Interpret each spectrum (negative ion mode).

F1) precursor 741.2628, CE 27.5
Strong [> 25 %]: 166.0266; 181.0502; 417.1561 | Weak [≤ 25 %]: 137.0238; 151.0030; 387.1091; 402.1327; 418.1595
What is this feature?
Neutral formula C34H46O18 ([M-H]-); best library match Eleutheroside E, SMILES c1c(C2OCC3C(c4cc(OC)c(OC5OC(CO)C(O)C(O)C5O)c(OC)c4)OCC23)cc(OC)c(OC2OC(CO)C(O)C(O)C2O)c1OC. No standard was run, so an isomer is possible. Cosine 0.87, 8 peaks.
Annotated peaks: 166.0266 C8H6O4-•; 181.0502 C9H9O4-; 387.1091 C20H19O8-; 417.1561 C22H25O8-

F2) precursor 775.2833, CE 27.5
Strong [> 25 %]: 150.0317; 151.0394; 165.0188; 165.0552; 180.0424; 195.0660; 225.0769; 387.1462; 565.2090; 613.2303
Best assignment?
Ion C38H47O17-, likely [M-H]- of C38H48O17; structure open.
Annotated peaks: 150.0317 C8H6O3-•; 151.0394 C8H7O3-; 165.0188 C8H5O4-; 165.0552 C9H9O3-; 180.0424 C9H8O4-•; 195.0660 C10H11O4-; 225.0769 C11H13O5-; 387.1462 C21H23O7-; 565.2090 C31H33O10-; 613.2303 C32H37O12- loss of C6H10O5

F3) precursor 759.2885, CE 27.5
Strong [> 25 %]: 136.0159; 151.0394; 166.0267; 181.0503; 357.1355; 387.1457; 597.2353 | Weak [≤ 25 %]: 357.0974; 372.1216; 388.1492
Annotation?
Ion C38H47O16-, likely [M-H]- of C38H48O16; structure open. Likely class: Lignan glycosides.
Annotated peaks: 136.0159 C7H4O3-•; 151.0394 C8H7O3-; 166.0267 C8H6O4-•; 181.0503 C9H9O4-; 357.0974 C19H17O7-; 357.1355 C20H21O6-; 372.1216 C20H20O7-•; 387.1457 C21H23O7-; 597.2353 C32H37O11- loss of C6H10O5

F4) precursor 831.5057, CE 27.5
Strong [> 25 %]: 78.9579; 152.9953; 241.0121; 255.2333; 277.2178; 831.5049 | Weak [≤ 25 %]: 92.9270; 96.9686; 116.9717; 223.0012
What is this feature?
Head-group and chain ions give phosphatidylinositol: PI 16:0_18:3, C43H77O13P, [M-H]-.
Annotated peaks: 152.9953 C3H6O5P-; 223.0012 C6H8O7P-; 241.0121 C6H10O8P-; 255.2333 C16H31O2-; 277.2178 C18H29O2-; 831.5049 C43H76O13P- precursor

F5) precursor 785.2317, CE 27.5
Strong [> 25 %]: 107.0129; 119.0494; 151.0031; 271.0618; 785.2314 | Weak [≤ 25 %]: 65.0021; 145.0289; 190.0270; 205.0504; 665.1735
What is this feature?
Ion C38H41O18-, likely [M-H]- of C38H42O18; structure open.
Annotated peaks: 119.0494 C8H7O-; 145.0289 C9H5O2-; 190.0270 C10H6O4-•; 205.0504 C11H9O4-; 271.0618 C15H11O5-; 665.1735 C30H33O17- loss of C8H8O; 785.2314 C38H41O18- precursor

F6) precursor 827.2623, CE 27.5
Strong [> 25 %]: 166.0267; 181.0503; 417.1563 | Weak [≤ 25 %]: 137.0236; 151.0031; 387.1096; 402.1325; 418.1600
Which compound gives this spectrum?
Ion C37H47O21-, likely [M-H]- of C37H48O21; structure open.
Chance of each structure for C37H48O21 [M-H]-: COc1cc(C2OCC3C(c4cc(OC)c(OC5OC(COC(=O)CC(=O)O)C(O)C(O)C5O)c(OC)c4)OCC23)cc(OC)c1OC1OC(CO)C(O)C(O)C1O (in silico) 0.15; other 0.85
Annotated peaks: 137.0236 C7H5O3-; 166.0267 C8H6O4-•; 181.0503 C9H9O4-; 387.1096 C20H19O8-; 417.1563 C22H25O8-

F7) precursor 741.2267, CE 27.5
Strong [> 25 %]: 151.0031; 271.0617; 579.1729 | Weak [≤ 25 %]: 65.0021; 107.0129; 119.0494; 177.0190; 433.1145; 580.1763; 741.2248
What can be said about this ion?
Ion C33H41O19-, likely [M-H]- of C33H42O19; structure open.
Chance of each structure for C33H42O19 [M-H]-: CC1OC(OC2C(Oc3cc(O)c4c(c3)OC(c3ccc(OC5OC(CO)C(O)C(O)C5O)cc3)CC4=O)OC(CO)C(O)C2O)C(O)C(O)C1O 0.22; CC1OC(OCC2OC(Oc3cc(O)c4c(c3)OC(c3ccc(OC5OC(CO)C(O)C(O)C5O)cc3)CC4=O)C(O)C(O)C2O)C(O)C(O)C1O 0.06; CC1OC(OCC2OC(Oc3ccc(C4CC(=O)c5c(O)cc(OC6OC(CO)C(O)C(O)C6O)cc5O4)cc3)C(O)C(O)C2O)C(O)C(O)C1O 0.04; other 0.68
Annotated peaks: 119.0494 C8H7O-; 177.0190 C9H5O4-; 271.0617 C15H11O5-; 433.1145 C21H21O10-; 579.1729 C27H31O14- loss of C6H10O5; 741.2248 C33H41O19- precursor

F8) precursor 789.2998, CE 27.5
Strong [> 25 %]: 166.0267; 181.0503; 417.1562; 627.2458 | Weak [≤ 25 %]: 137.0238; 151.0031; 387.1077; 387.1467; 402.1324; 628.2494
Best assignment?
Ion C39H49O17-, likely [M-H]- of C39H50O17; structure open.
Annotated peaks: 137.0238 C7H5O3-; 166.0267 C8H6O4-•; 181.0503 C9H9O4-; 387.1077 C20H19O8-; 387.1467 C21H23O7-; 402.1324 C21H22O8-•; 417.1562 C22H25O8-; 627.2458 C33H39O12- loss of C6H10O5

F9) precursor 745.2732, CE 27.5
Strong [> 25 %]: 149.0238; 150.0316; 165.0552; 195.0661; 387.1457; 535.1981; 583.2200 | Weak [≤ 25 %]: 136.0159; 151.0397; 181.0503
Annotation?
Ion C37H45O16-, likely [M-H]- of C37H46O16; structure open.
Annotated peaks: 136.0159 C7H4O3-•; 149.0238 C8H5O3-; 150.0316 C8H6O3-•; 151.0397 C8H7O3-; 165.0552 C9H9O3-; 181.0503 C9H9O4-; 195.0661 C10H11O4-; 387.1457 C21H23O7-; 535.1981 C30H31O9-; 583.2200 C31H35O11- loss of C6H10O5

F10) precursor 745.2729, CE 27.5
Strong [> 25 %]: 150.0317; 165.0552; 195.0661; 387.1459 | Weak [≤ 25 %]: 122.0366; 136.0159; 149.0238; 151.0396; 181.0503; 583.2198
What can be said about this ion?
Ion C37H45O16-, likely [M-H]- of C37H46O16; structure open.
Annotated peaks: 122.0366 C7H6O2-•; 136.0159 C7H4O3-•; 149.0238 C8H5O3-; 150.0317 C8H6O3-•; 151.0396 C8H7O3-; 165.0552 C9H9O3-; 181.0503 C9H9O4-; 195.0661 C10H11O4-; 387.1459 C21H23O7-; 583.2198 C31H35O11- loss of C6H10O5

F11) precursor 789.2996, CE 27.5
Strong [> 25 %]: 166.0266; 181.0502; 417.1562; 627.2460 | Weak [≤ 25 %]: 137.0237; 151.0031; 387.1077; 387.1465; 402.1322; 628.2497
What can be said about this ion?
Ion C39H49O17-, likely [M-H]- of C39H50O17; structure open.
Annotated peaks: 137.0237 C7H5O3-; 166.0266 C8H6O4-•; 181.0502 C9H9O4-; 387.1077 C20H19O8-; 387.1465 C21H23O7-; 402.1322 C21H22O8-•; 417.1562 C22H25O8-; 627.2460 C33H39O12- loss of C6H10O5

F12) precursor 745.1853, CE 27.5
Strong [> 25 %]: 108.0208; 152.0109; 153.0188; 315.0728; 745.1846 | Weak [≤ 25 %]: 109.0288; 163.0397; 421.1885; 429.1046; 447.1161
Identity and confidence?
Ion C31H37O21-, likely [M-H]- of C31H38O21; structure open.
Annotated peaks: 109.0288 C6H5O2-; 152.0109 C7H4O4-•; 153.0188 C7H5O4-; 163.0397 C9H7O3-; 315.0728 C13H15O9-; 421.1885 C22H29O8-; 429.1046 C18H21O12-; 447.1161 C18H23O13-; 745.1846 C31H37O21- precursor

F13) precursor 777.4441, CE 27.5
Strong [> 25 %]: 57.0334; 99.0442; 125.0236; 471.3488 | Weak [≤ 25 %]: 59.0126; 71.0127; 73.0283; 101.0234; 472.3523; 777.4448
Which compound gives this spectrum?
Not annotated.

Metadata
Organism listed for the study: Ormosia hosiei
Acquired on: Q Exactive
Study: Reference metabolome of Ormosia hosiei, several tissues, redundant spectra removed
